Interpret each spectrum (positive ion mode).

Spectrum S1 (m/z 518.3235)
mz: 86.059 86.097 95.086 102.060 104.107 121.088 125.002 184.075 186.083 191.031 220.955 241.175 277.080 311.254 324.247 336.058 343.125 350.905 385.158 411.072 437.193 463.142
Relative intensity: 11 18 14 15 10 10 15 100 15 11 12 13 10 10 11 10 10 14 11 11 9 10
Assigned ions: 191.031 C3H12O7P+, 104.107 C5H14NO+, 95.086 C7H11+, 86.097 C5H12N+. [M+H]+ of LPC 18:3, C26H48NO7P (rule-based lipid annotation). RT 368 s.

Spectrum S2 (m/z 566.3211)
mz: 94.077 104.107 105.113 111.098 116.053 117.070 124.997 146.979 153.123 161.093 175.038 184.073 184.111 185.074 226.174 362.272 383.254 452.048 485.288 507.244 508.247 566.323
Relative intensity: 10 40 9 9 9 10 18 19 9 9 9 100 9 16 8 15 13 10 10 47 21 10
Composition C28H50NNaO7P+; not identified further. Likely class: Glycerophospholipids. Estimated probability 0.97. RT 392 s.

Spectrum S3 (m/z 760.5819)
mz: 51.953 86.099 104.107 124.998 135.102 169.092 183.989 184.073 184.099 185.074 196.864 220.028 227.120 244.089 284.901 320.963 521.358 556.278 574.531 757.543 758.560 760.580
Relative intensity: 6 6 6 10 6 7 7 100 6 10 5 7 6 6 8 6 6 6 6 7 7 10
Assigned ions: 521.358 C27H54O7P+, 135.102 C6H15O3+, 104.107 C5H14NO+. [M+H]+ of PC 34:1, C42H82NO8P (rule-based lipid annotation). RT 430 s.

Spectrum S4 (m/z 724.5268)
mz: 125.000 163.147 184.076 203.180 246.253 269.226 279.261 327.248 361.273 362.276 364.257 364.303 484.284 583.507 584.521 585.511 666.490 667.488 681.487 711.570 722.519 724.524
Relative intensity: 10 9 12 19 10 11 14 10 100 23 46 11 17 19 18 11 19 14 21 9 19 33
Composition C41H75NO7P+; not identified further. Likely class: Glycerophospholipids. Estimated probability 0.99. RT 605 s.

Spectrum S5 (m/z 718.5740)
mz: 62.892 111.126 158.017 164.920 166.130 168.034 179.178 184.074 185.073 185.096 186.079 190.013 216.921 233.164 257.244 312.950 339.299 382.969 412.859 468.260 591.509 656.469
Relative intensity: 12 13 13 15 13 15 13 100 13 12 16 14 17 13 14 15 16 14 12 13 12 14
[M+H]+ of PC O-32:1, C40H80NO7P (rule-based lipid annotation). RT 627 s.

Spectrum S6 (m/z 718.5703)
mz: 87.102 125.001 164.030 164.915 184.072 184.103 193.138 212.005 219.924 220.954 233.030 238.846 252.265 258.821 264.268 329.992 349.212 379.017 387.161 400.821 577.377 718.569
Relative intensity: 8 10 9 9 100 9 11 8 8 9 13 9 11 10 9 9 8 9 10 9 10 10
Lipid: PC O-32:1 (C40H80NO7P, [M+H]+). RT 637 s.

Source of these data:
Organism or sample type: Homo sapiens
Instrument: maXis
Sample: material: sputum; method: C18 reversed-phase, positive ESI, maXis qTOF
Data set: Cross Sectional CF Sputum Samples
